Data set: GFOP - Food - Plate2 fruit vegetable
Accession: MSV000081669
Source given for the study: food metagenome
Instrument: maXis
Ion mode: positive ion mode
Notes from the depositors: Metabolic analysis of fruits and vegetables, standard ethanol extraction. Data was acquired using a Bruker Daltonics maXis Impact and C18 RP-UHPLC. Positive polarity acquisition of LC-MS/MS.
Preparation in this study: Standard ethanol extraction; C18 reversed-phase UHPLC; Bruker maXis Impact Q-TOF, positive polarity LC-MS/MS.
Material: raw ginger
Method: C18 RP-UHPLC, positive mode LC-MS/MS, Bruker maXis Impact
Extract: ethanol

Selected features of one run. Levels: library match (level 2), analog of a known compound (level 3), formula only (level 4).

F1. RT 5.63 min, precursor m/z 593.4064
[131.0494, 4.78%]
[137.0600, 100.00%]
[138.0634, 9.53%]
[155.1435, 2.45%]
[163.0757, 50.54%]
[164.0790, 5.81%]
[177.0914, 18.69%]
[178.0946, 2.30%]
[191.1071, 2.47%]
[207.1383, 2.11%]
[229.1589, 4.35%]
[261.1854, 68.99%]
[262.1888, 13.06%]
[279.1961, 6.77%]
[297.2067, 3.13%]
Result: The ion is C34H57O8+.
Peaks:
- 279.1961 C17H27O3+
- 261.1854 C17H25O2+
- 229.1589 C16H21O+
- 177.0914 C11H13O2+
- 163.0757 C10H11O2+
- 131.0494 C9H7O+
Candidates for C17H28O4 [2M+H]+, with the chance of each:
- [6]-Gingerdiol, CCCCCC(O)CC(O)CCc1ccc(O)c(OC)c1, p=0.30
- 1-(3-hydroxy-4-methoxyphenyl)decane-3,5-diol, CCCCCC(O)CC(O)CCc1ccc(OC)c(O)c1, p=0.04
- none of these, p=0.66

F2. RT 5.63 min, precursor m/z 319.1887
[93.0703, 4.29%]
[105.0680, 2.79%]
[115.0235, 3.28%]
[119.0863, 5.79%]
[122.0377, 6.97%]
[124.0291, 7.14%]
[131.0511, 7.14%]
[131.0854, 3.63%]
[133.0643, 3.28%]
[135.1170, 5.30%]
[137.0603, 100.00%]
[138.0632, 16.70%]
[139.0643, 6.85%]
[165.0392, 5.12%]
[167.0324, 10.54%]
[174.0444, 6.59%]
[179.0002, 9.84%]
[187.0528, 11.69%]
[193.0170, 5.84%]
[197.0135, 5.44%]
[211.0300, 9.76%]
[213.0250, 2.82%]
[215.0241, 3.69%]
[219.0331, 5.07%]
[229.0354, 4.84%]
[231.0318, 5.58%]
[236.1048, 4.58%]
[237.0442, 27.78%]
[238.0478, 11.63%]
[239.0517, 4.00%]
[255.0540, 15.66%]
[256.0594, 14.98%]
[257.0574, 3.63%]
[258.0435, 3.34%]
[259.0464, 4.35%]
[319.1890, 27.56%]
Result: Likely formula C17H28O4 ([M+Na]+, ion C17H28NaO4+). Another ion of the same compound would help confirm this.
Peaks:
- 319.1890 C17H28NaO4+ precursor
- 167.0324 C6H8NaO4+
- 135.1170 C10H15+
- 119.0863 C9H11+
- 93.0703 C7H9+

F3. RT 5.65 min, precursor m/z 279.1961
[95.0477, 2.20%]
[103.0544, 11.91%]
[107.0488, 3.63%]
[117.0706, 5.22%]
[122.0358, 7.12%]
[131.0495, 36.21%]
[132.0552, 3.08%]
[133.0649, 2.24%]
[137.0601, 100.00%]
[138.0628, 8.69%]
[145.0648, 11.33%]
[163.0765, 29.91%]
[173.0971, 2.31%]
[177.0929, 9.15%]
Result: The ion is C17H27O3+. Class: Phenols.
Peaks:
- 163.0765 C10H11O2+
- 145.0648 C10H9O+
- 131.0495 C9H7O+
- 117.0706 C9H9+
- 103.0544 C8H7+
Candidates, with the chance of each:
- Paradol, CCCCCCCC(=O)CCc1ccc(O)c(OC)c1 as [M+H]+, p=0.24
- 1-(4-hydroxy-3-methoxyphenyl)decan-5-one, CCCCCC(=O)CCCCc1ccc(O)c(OC)c1 as [M+H]+, p=0.11
- [6]-Gingerdiol, CCCCCC(O)CC(O)CCc1ccc(O)c(OC)c1 as [M+H-H2O]+, p=0.08
- none of these, p=0.57

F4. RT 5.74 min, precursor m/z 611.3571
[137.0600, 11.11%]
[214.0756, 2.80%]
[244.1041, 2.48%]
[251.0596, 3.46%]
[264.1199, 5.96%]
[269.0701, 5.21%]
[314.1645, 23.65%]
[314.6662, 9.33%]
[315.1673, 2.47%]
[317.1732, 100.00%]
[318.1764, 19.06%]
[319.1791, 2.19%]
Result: The ion is C34H52NaO8+. Class: Phenols.
Peaks:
- 317.1732 C17H26NaO4+

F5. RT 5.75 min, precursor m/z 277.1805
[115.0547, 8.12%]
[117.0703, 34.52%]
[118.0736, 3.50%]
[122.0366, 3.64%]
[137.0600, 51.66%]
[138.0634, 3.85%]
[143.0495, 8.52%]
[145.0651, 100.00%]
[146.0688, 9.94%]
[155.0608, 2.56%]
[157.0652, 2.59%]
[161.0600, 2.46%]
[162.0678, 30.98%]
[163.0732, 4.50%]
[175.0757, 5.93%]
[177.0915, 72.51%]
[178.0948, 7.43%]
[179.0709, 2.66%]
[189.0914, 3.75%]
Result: The ion is C17H25O3+. Class: Phenols.
Peaks:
- 177.0915 C11H13O2+
- 175.0757 C11H11O2+
- 162.0678 C10H10O2+•
- 145.0651 C10H9O+
- 143.0495 C10H7O+
- 117.0703 C9H9+
- 115.0547 C9H7+

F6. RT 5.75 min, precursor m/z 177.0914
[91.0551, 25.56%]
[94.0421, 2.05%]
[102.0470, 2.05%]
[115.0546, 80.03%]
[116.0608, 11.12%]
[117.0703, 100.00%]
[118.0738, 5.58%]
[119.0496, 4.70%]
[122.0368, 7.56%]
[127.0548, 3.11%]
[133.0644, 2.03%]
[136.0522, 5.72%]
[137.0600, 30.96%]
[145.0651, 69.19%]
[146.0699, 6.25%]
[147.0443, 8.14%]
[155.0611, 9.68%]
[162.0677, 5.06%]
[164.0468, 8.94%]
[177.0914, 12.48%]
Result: The ion is C11H13O2+. May be an in-source fragment of F5.
Peaks:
- 177.0914 C11H13O2+ precursor
- 147.0443 C9H7O2+ (C2H6 lost)
- 145.0651 C10H9O+ (CH4O lost)
- 119.0496 C8H7O+ (C3H6O lost)
- 117.0703 C9H9+ (C2H4O2 lost)
- 115.0546 C9H7+ (C2H6O2 lost)
- 91.0551 C7H7+ (C4H6O2 lost)

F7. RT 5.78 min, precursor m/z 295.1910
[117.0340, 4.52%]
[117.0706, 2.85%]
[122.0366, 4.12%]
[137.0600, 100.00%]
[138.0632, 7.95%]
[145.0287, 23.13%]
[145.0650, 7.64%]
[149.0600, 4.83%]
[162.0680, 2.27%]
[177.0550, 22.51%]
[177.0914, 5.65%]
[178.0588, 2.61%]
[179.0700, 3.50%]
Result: Likely formula C17H26O4 ([M+H]+, ion C17H27O4+). Class: Phenols.
Peaks:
- 177.0914 C11H13O2+
- 149.0600 C9H9O2+
- 145.0650 C10H9O+
- 145.0287 C9H5O2+
- 117.0340 C8H5O+
Candidates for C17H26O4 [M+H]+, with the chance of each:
- 6-Gingerol, CCCCCC(O)CC(=O)CCc1ccc(O)c(OC)c1, p=0.20
- none of these, p=0.80

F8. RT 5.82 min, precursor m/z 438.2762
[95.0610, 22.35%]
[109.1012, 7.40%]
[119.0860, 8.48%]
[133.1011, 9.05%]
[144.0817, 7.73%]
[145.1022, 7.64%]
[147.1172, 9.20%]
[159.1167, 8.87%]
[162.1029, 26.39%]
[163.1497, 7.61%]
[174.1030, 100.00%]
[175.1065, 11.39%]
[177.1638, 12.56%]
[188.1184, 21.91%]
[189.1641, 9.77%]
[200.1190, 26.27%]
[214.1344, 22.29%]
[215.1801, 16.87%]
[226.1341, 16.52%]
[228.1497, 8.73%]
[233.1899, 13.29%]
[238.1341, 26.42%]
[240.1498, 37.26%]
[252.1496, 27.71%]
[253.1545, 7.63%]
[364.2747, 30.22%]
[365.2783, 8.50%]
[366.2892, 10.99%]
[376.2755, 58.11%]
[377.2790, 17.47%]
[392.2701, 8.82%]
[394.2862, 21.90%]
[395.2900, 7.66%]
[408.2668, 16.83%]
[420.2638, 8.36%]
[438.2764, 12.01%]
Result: Ion formula probably C26H36N3O3+.
Peaks:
- 438.2764 C26H36N3O3+ precursor
- 408.2668 C25H34N3O2+ (CH2O lost)
- 394.2862 C25H36N3O+ (CO2 lost)
- 392.2701 C25H34N3O+ (CH2O2 lost)
- 376.2755 C25H34N3+ (CH2O3 lost)
- 364.2747 C24H34N3+ (C2H2O3 lost)
- 252.1496 C16H18N3+
- 240.1498 C15H18N3+
- 238.1341 C15H16N3+
- 233.1899 C16H25O+
- 228.1497 C14H18N3+
- 226.1341 C14H16N3+
- 215.1801 C16H23+
- 214.1344 C13H16N3+
- 200.1190 C12H14N3+
- 189.1641 C14H21+
- 188.1184 C11H14N3+
- 177.1638 C13H21+
- 174.1030 C10H12N3+
- 162.1029 C9H12N3+
- 159.1167 C12H15+
- 147.1172 C11H15+
- 145.1022 C11H13+
- 144.0817 C10H10N+
- 133.1011 C10H13+
- 119.0860 C9H11+
- 109.1012 C8H13+
- 95.0610 C5H7N2+

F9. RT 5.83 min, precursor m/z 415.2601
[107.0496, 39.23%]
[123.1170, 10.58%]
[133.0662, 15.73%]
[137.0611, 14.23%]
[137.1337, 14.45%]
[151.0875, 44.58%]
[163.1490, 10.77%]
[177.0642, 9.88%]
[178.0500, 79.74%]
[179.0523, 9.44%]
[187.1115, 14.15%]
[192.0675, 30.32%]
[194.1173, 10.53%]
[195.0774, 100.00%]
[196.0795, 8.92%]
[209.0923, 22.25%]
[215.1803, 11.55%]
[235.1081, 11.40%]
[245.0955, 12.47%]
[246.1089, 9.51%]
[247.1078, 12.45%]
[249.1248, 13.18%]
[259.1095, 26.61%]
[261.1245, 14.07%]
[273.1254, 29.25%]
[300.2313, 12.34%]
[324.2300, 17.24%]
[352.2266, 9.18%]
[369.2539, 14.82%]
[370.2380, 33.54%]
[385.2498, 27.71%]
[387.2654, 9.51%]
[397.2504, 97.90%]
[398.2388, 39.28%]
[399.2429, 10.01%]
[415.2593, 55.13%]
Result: Likely formula C24H34N2O4 ([M+H]+, ion C24H35N2O4+).
Peaks:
- 415.2593 C24H35N2O4+ precursor
- 397.2504 C24H33N2O3+ (H2O lost)
- 387.2654 C23H35N2O3+ (CO lost)
- 385.2498 C23H33N2O3+ (CH2O lost)
- 370.2380 C23H32NO3+ (CH3NO lost)
- 369.2539 C23H33N2O2+ (CH2O2 lost)
- 352.2266 C23H30NO2+ (CH5NO2 lost)
- 324.2300 C19H32O4+•
- 273.1254 C15H17N2O3+
- 261.1245 C14H17N2O3+
- 259.1095 C14H15N2O3+
- 249.1248 C13H17N2O3+
- 247.1078 C13H15N2O3+
- 235.1081 C12H15N2O3+
- 215.1803 C16H23+
- 209.0923 C10H13N2O3+
- 195.0774 C9H11N2O3+
- 194.1173 C11H16NO2+
- 187.1115 C13H15O+
- 178.0500 C9H8NO3+
- 163.1490 C12H19+
- 151.0875 C8H11N2O+
- 137.1337 C10H17+
- 123.1170 C9H15+
- 107.0496 C7H7O+

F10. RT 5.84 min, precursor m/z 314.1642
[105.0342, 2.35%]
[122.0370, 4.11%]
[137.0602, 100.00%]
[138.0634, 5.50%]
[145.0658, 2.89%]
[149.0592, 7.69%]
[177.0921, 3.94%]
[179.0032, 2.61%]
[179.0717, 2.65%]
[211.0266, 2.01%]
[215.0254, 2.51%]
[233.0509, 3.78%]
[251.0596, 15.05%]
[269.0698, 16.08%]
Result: No confident match or formula.

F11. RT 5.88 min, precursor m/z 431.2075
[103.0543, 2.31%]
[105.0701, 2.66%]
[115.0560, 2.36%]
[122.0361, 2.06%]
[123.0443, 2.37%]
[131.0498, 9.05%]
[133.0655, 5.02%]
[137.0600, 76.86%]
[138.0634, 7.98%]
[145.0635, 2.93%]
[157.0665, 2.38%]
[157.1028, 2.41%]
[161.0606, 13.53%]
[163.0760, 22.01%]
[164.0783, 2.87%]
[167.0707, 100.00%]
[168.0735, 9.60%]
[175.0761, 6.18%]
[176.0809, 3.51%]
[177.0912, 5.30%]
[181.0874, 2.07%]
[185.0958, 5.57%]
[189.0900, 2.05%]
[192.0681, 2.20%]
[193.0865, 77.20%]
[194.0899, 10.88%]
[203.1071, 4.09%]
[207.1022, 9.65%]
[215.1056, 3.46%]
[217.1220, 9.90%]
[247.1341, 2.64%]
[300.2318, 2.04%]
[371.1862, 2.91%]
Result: The ion is C24H31O7+. Class: Diarylheptanoids.
Peaks:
- 217.1220 C14H17O2+
- 207.1022 C12H15O3+
- 203.1071 C13H15O2+
- 193.0865 C11H13O3+
- 185.0958 C13H13O+
- 177.0912 C11H13O2+
- 175.0761 C11H11O2+
- 167.0707 C9H11O3+
- 163.0760 C10H11O2+
- 161.0606 C10H9O2+
- 133.0655 C9H9O+
- 131.0498 C9H7O+

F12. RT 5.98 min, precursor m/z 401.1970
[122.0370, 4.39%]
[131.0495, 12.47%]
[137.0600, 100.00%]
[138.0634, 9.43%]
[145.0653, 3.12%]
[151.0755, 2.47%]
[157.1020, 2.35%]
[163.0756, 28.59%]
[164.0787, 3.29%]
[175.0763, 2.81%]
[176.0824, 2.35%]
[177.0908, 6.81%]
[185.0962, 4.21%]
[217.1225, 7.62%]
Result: The ion is C23H29O6+. Class: Diarylheptanoids.
Peaks:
- 217.1225 C14H17O2+
- 185.0962 C13H13O+
- 177.0908 C11H13O2+
- 163.0756 C10H11O2+
- 131.0495 C9H7O+
Candidates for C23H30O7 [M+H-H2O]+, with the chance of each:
- COc1cc(CCC(O)CC(CCc2ccc(O)c(OC)c2)OC(C)=O)ccc1O, p=0.15
- none of these, p=0.85

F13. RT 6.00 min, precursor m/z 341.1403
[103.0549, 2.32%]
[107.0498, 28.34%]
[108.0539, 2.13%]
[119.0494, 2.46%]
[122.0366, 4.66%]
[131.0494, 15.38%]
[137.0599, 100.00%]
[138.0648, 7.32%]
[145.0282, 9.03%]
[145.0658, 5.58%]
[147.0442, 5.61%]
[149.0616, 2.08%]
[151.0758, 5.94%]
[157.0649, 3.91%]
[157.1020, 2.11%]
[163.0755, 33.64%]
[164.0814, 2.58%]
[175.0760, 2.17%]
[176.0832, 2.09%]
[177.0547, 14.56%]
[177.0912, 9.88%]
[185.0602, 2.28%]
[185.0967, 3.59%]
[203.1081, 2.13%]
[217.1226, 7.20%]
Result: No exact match. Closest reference: Secoisolariciresinol, COc1cc(CC(CO)C(CO)Cc2ccc(O)c(OC)c2)ccc1O ([M+H-2H2O]+ 327.1591), shifted by +13.9793 (+O -H2). Ion formula C20H21O5+. Treat the relationship as a lead only.
Peaks:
- 203.1081 C13H15O2+
- 185.0602 C12H9O2+
- 177.0912 C11H13O2+
- 177.0547 C10H9O3+
- 175.0760 C11H11O2+
- 163.0755 C10H11O2+
- 157.0649 C11H9O+
- 151.0758 C9H11O2+
- 147.0442 C9H7O2+
- 145.0658 C10H9O+
- 145.0282 C9H5O2+
- 131.0494 C9H7O+
- 119.0494 C8H7O+
- 107.0498 C7H7O+
- 103.0549 C8H7+

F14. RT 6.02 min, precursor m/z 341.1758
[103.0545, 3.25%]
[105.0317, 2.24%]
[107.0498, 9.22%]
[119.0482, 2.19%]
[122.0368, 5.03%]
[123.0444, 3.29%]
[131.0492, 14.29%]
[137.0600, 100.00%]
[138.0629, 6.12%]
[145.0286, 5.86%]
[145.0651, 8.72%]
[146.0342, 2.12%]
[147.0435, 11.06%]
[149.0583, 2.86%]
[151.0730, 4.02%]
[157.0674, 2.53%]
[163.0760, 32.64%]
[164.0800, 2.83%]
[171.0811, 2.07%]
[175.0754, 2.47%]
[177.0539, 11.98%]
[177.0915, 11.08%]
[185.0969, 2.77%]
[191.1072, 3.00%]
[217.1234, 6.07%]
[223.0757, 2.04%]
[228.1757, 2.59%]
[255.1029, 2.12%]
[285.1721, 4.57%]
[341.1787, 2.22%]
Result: The ion is C21H25O4+.
Peaks:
- 341.1787 C21H25O4+ precursor
- 217.1234 C14H17O2+
- 177.0915 C11H13O2+
- 163.0760 C10H11O2+
- 147.0435 C9H7O2+
- 145.0651 C10H9O+
- 145.0286 C9H5O2+
- 131.0492 C9H7O+
- 107.0498 C7H7O+
Candidates, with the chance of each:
- COc1cc(CCC=CC(O)CCc2ccc(O)c(OC)c2)ccc1O as [M+H-H2O]+, p=0.13
- Octahydrocurcumin, COc1cc(CCC(O)CC(O)CCc2ccc(O)c(OC)c2)ccc1O as [M+H-2H2O]+, p=0.08
- COc1cc(C=CCCCC=Cc2ccc(O)c(OC)c2)ccc1O as [M+H]+, p=0.03
- none of these, p=0.76

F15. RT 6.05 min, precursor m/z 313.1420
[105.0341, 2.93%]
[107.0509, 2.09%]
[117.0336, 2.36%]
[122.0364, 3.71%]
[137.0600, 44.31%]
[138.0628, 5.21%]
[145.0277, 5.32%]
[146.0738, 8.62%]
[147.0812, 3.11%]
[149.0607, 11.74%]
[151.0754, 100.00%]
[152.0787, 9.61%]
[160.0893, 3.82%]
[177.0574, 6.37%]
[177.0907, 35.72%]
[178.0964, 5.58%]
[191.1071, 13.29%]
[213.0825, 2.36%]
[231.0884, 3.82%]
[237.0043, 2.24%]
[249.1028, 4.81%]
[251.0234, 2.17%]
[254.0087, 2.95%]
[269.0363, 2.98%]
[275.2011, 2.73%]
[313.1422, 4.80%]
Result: Likely formula C17H22O4 ([M+Na]+, ion C17H22NaO4+). Another ion of the same compound would help confirm this.
Peaks:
- 313.1422 C17H22NaO4+ precursor
- 191.1071 C12H15O2+
- 177.0907 C11H13O2+
- 151.0754 C9H11O2+
- 149.0607 C9H9O2+

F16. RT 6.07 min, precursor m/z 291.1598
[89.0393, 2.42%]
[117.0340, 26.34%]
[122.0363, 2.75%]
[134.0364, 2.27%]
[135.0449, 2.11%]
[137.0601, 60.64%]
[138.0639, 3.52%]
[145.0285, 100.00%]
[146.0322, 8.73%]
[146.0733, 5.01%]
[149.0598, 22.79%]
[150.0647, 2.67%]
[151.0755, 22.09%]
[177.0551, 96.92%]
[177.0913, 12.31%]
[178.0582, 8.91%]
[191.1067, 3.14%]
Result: Likely formula C17H22O4 ([M+H]+, ion C17H23O4+).
Peaks:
- 177.0913 C11H13O2+
- 177.0551 C10H9O3+
- 151.0755 C9H11O2+
- 149.0598 C9H9O2+
- 145.0285 C9H5O2+
- 117.0340 C8H5O+
Candidates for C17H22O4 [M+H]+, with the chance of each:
- [6]-Dehydrogingerdione, CCCCCC(=O)CC(=O)C=Cc1ccc(O)c(OC)c1, p=0.33
- none of these, p=0.67

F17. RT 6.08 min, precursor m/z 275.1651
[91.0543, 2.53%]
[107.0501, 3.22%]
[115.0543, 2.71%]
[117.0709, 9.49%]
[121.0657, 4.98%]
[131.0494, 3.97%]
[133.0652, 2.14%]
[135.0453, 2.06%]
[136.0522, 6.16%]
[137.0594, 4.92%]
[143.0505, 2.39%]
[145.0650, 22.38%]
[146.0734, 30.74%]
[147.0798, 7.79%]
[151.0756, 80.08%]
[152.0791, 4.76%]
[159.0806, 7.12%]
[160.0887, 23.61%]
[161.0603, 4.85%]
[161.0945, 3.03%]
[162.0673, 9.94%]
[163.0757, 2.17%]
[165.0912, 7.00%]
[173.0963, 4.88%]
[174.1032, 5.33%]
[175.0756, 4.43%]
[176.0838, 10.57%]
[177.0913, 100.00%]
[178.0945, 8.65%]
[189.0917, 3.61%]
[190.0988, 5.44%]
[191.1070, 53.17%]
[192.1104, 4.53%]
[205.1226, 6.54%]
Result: The ion is C17H23O3+.
Peaks:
- 205.1226 C13H17O2+ (C4H6O lost)
- 191.1070 C12H15O2+ (C5H8O lost)
- 177.0913 C11H13O2+ (C6H10O lost)
- 176.0838 C11H12O2+•
- 175.0756 C11H11O2+
- 173.0963 C12H13O+
- 165.0912 C10H13O2+
- 161.0603 C10H9O2+
- 160.0887 C11H12O+•
- 159.0806 C11H11O+
- 151.0756 C9H11O2+
- 146.0734 C10H10O+•
- 145.0650 C10H9O+
- 121.0657 C8H9O+
- 117.0709 C9H9+

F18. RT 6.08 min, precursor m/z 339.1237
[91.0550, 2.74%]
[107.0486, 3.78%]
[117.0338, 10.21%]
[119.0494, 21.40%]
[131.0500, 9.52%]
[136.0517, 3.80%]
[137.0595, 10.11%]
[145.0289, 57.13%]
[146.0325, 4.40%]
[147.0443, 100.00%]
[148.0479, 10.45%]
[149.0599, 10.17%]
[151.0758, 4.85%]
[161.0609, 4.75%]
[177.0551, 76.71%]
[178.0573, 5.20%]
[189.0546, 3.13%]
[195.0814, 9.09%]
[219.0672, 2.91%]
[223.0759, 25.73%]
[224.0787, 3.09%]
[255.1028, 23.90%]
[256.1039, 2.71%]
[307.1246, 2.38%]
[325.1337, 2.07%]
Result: Neutral formula C20H18O5 ([M+H]+); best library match Demethoxycurcumin, SMILES COc1cc(C=CC(=O)CC(=O)C=Cc2ccc(O)cc2)ccc1O. Belongs to Phenylpropanoids and polyketides / Diarylheptanoids.
Peaks:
- 255.1028 C16H15O3+ (C4H4O2 lost)
- 223.0759 C15H11O2+
- 195.0814 C14H11O+
- 189.0546 C11H9O3+
- 177.0551 C10H9O3+ feruloyl acylium
- 161.0609 C10H9O2+
- 151.0758 C9H11O2+
- 149.0599 C9H9O2+
- 147.0443 C9H7O2+ coumaroyl acylium
- 145.0289 C9H5O2+
- 131.0500 C9H7O+
- 119.0494 C8H7O+
- 117.0338 C8H5O+
